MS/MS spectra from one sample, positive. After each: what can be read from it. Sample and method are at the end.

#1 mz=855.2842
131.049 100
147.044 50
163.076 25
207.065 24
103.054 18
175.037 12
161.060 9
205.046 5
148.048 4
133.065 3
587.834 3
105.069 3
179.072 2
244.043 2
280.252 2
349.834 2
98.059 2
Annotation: Not annotated. Eluted at 318 s.

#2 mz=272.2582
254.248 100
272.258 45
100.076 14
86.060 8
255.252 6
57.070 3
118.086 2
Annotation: Ion C16H34NO2+, likely [M+H]+ of C16H33NO2; structure open. Eluted at 311 s.
Possible structures for C16H33NO2 [M+H]+ (probability): CCCCCCCCCCCCN1CCOC(O)C1 (in silico) (0.11); not listed (0.89)

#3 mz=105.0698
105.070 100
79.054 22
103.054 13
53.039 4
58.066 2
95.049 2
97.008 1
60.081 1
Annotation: Fragments: 79.054 C6H7+, 53.039 C4H5+. Ion formula C8H9+; adduct and structure open. Eluted at 304 s.

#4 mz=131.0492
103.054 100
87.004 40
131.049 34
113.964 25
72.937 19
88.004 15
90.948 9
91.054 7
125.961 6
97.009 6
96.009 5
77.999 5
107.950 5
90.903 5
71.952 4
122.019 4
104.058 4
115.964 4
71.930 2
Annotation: Ion formula C9H7O+; adduct and structure open. Eluted at 308 s.
Possible structures (probability): Cinnamic acid, O=C(O)C=Cc1ccccc1 as [M+H-H2O]+ (0.22); Indenone, O=C1C=Cc2ccccc21 as [M+H]+ (0.04); not listed (0.74)

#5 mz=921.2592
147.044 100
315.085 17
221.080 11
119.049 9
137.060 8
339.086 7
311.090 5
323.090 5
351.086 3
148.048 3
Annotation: No confident match or formula. Eluted at 309 s.

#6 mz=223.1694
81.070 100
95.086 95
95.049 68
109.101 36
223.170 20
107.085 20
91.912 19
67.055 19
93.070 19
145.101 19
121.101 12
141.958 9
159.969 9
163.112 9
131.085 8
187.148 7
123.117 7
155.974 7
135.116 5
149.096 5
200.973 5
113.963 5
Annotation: Ion formula C14H23O2+; adduct and structure open. Eluted at 316 s.

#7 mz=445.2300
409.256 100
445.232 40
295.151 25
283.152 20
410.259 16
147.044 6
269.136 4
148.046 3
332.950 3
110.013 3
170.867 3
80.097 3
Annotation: Unknown. Eluted at 322 s.

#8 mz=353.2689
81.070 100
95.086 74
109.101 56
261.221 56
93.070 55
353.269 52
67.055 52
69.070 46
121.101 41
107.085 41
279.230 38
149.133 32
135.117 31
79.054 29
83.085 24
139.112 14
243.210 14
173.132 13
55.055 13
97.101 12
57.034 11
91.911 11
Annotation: Lipid MG 18:3 (C21H36O4, [M+H]+); chains and positions are not fixed. Eluted at 318 s.

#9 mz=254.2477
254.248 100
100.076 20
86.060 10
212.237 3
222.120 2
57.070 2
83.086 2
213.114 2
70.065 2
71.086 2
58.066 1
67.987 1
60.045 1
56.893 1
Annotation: Ion formula C16H32NO+; adduct and structure open. Eluted at 310 s.

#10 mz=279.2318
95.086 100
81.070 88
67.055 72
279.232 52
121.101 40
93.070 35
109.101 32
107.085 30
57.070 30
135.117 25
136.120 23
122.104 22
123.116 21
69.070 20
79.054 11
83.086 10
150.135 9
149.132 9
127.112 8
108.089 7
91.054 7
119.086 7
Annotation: Fragment formulas: 95.086 C7H11+, 81.070 C6H9+. Ion formula C18H31O2+; adduct and structure open. May be an in-source fragment of scan 8. Eluted at 315 s.

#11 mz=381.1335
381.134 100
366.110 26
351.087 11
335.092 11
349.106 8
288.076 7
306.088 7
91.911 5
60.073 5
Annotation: Tentative composition C22H21O6+. Eluted at 317 s.

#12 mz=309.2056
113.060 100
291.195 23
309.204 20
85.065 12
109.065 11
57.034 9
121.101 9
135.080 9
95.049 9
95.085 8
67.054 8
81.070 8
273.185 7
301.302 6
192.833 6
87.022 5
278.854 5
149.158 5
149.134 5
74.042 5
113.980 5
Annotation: Fragment formulas: 291.195 C18H27O3+, 121.101 C9H13+, 113.060 C6H9O2+, 109.065 C7H9O+, 85.065 C5H9O+, 57.034 C3H5O+. Ion formula C18H29O4+; adduct and structure open. Eluted at 305 s.

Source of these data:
Source given for the study: C57BL/6N
Acquired on: Q Exactive
Preparation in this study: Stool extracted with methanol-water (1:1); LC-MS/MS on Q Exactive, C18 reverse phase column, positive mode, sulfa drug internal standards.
Time: surgery
Method: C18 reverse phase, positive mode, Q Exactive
Material: rodent bedding
Latitude and longitude as deposited: 42.06 N, 87.67 W
Extract: methanol-water (1:1)
Study: ONR Primary - Stool
Repository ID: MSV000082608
